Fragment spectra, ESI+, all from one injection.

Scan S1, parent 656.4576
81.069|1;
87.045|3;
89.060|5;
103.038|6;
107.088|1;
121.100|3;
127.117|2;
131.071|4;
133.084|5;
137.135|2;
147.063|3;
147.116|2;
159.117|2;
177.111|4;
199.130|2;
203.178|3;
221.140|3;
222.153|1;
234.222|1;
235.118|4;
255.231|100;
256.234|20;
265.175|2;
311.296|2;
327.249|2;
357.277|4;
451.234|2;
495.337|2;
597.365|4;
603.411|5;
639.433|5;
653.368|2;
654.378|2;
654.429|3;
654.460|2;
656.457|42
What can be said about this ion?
Likely formula C32H62O12 ([M+NH4]+, ion C32H66NO12+). tR 6.9 min.
Structure candidates for C32H62O12 [M+NH4]+, most likely first: CCCCCCCCCCCCCC(=O)OCCOCCOCCOCCOCCOCCOCCOCCOCC(=O)O (in silico) 19%; something else 81%
Annotated peaks: 656.457 C32H66NO12+ precursor; 603.411 C32H59O10+; 357.277 C24H37O2+; 255.231 C16H31O2+; 103.038 C4H7O3+

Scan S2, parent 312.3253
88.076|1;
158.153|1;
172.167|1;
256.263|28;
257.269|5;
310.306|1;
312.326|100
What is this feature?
Likely formula C20H41NO ([M+H]+, ion C20H42NO+). tR 7.9 min.
Annotated peaks: 312.326 C20H42NO+ precursor; 256.263 C16H34NO+; 88.076 C4H10NO+

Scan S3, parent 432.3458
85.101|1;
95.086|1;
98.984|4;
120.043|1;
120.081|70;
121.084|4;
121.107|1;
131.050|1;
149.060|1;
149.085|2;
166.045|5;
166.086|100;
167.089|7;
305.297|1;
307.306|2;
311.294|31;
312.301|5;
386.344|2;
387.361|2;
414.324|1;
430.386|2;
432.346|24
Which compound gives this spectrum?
Level 3: C27H45NO3 | [M+H]+ | CCCCCCCCCCCCCCCCCC(=O)NC(Cc1ccccc1)C(=O)O or isomer Branching and double-bond position are not determined by this spectrum. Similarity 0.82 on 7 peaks. tR 8.0 min.
Annotated peaks: 432.346 C27H46NO3+ precursor; 166.086 C9H12NO2+; 149.060 C9H9O2+; 120.081 C8H10N+; 95.086 C7H11+; 85.101 C6H13+

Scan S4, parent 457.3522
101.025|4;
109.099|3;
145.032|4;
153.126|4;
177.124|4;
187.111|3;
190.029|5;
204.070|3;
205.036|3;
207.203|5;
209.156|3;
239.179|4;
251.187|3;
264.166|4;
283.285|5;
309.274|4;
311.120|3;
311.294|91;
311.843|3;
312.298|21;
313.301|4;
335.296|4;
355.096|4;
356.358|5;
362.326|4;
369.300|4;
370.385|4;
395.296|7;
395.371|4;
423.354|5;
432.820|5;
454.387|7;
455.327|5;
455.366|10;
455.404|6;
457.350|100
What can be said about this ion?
Ion formula C26H49O6+; adduct and structure open. tR 8.1 min.
Annotated peaks: 457.350 C26H49O6+ precursor; 369.300 C22H41O4+; 311.294 C20H39O2+; 239.179 C18H23+; 153.126 C10H17O+

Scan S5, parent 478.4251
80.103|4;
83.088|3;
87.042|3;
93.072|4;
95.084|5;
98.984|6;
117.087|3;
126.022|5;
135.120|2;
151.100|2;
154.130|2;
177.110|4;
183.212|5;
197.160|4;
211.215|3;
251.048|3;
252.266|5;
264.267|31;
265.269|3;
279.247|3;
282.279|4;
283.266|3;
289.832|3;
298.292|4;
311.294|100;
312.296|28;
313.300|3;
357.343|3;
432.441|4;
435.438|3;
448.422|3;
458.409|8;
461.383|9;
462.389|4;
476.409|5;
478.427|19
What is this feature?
[M+H]+ of Cer 18:1;O2/12:2, C30H55NO3 (rule-based lipid annotation). Double-bond positions are not determined. tR 8.1 min.
Annotated peaks: 478.427 C30H56NO3+ precursor; 311.294 C20H39O2+; 282.279 C18H36NO+; 264.267 C18H34N+

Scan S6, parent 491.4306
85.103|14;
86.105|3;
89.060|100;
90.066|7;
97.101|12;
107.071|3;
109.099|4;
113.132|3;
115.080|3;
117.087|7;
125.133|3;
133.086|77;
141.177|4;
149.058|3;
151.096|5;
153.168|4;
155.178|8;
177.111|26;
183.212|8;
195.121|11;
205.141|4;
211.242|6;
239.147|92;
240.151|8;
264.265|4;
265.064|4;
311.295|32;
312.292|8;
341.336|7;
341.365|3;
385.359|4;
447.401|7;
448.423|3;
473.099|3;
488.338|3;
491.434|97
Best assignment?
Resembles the [M+H]+ spectrum of Laureth-5 (CCCCCCCCCCCCOCCOCCOCCOCCOCCO, m/z 407.3367); the precursor differs by +C6H12. Ion C28H59O6+, neutral C28H58O6. Suggests C6H12 more (longer chain). The scaffold is a hypothesis. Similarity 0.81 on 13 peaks. tR 8.5 min.
Annotated peaks: 491.434 C28H59O6+ precursor; 239.147 C10H23O6+; 211.242 C15H31+; 155.178 C11H23+; 151.096 C6H15O4+; 113.132 C8H17+; 97.101 C7H13+

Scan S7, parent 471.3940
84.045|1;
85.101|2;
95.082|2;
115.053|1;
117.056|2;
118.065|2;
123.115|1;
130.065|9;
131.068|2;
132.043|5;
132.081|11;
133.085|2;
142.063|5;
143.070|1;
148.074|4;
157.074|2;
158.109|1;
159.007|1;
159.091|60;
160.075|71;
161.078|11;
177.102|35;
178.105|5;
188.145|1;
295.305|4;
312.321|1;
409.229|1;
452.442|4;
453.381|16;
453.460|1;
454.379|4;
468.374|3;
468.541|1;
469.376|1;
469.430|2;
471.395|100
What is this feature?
[M+H]+ of C30H50N2O2. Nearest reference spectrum N-arachinoyl-5-hydroxytryptamide, c1cc(O)cc2c(CCNC(=O)CCCCCCCCCCCCCCCCCCC)c[nH]c12; the fit is partial, so an isomer is as likely. The spectrum does not place double bonds or branches. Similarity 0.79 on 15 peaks. tR 8.7 min.
Annotated peaks: 471.395 C30H51N2O2+ precursor; 453.381 C30H49N2O+; 177.102 C10H13N2O+; 160.075 C10H10NO+; 159.091 C10H11N2+; 132.043 C8H6NO+; 130.065 C9H8N+; 118.065 C8H8N+; 115.053 C9H7+; 85.101 C6H13+

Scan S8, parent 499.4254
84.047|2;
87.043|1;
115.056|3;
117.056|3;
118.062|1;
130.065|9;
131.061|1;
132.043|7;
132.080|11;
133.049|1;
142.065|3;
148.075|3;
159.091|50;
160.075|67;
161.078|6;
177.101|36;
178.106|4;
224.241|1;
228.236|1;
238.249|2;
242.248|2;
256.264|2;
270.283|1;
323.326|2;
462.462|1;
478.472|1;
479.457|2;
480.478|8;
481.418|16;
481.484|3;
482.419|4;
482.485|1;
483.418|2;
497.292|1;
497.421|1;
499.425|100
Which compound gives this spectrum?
[M+H]+ of N-behenoyl-5-hydroxytryptamide (C32H54N2O2); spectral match. CCCCCCCCCCCCCCCCCCCCCC(=O)NCCc1c[nH]c2ccc(O)cc12 The spectrum does not place double bonds or branches. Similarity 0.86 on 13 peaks. tR 9.2 min.
Annotated peaks: 177.101 C10H13N2O+; 160.075 C10H10NO+; 159.091 C10H11N2+; 148.075 C9H10NO+; 142.065 C10H8N+; 132.080 C9H10N+; 130.065 C9H8N+

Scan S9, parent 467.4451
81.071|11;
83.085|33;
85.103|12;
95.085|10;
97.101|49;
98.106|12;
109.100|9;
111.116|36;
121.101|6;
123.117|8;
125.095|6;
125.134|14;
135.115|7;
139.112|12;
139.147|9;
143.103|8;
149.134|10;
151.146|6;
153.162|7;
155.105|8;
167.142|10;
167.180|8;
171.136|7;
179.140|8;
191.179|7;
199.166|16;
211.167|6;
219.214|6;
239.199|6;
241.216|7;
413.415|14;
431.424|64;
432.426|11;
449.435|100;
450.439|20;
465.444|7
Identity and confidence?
Likely formula C30H58O3 ([M+H]+, ion C30H59O3+). tR 9.2 min.
Annotated peaks: 449.435 C30H57O2+; 431.424 C30H55O+; 413.415 C30H53+; 241.216 C15H29O2+; 239.199 C15H27O2+; 191.179 C14H23+; 167.180 C12H23+; 167.142 C11H19O+; 139.147 C10H19+; 125.095 C8H13O+; 123.117 C9H15+; 121.101 C9H13+; 111.116 C8H15+; 109.100 C8H13+; 97.101 C7H13+; 95.085 C7H11+; 83.085 C6H11+; 81.071 C6H9+

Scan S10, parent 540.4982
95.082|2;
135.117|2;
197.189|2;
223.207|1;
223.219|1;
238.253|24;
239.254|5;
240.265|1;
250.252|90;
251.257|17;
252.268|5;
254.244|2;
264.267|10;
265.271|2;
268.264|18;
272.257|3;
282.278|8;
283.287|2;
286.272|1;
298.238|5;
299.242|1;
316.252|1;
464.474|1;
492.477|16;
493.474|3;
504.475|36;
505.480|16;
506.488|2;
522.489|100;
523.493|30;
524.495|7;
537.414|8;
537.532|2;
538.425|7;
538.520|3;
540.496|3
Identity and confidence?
Ion formula C33H66NO4+; adduct and structure open. tR 9.3 min.
Annotated peaks: 540.496 C33H66NO4+ precursor; 522.489 C33H64NO3+; 504.475 C33H62NO2+; 492.477 C32H62NO2+; 298.238 C17H32NO3+; 282.278 C18H36NO+; 268.264 C17H34NO+; 264.267 C18H34N+; 252.268 C17H34N+; 250.252 C17H32N+; 238.253 C16H32N+

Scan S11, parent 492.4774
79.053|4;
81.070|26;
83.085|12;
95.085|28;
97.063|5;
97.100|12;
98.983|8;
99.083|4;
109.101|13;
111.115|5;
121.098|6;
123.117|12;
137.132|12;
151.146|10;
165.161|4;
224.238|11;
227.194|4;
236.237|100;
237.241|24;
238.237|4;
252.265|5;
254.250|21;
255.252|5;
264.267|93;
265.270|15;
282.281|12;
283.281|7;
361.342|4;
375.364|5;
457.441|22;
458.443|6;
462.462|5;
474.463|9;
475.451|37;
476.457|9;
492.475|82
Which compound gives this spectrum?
Ion formula C32H62NO2+; adduct and structure open. Class: Sphingolipids. tR 9.3 min.
Annotated peaks: 492.475 C32H62NO2+ precursor; 475.451 C32H59O2+; 474.463 C32H60NO+; 457.441 C32H57O+; 264.267 C18H34N+; 236.237 C16H30N+; 224.238 C15H30N+; 137.132 C10H17+; 123.117 C9H15+; 109.101 C8H13+; 95.085 C7H11+; 83.085 C6H11+; 81.070 C6H9+

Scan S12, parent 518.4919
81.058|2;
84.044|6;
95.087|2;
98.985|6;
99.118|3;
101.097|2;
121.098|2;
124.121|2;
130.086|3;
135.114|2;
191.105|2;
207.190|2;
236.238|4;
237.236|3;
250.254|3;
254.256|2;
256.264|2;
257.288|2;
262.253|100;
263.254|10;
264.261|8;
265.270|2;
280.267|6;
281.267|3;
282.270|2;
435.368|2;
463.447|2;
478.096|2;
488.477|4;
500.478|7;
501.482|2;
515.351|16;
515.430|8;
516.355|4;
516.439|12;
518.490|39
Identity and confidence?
Ion formula C34H64NO2+; adduct and structure open. tR 9.4 min.
Annotated peaks: 518.490 C34H64NO2+ precursor; 262.253 C18H32N+; 84.044 C4H6NO+

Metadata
Organism or sample type: Homo sapiens
Acquired on: maXis
Study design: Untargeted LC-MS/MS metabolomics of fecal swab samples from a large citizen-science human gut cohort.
Material: feces
Clinical group: unhealthy (not otherwise specified)
Extract: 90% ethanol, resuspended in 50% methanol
Study: AmericanGut3K dataset
Repository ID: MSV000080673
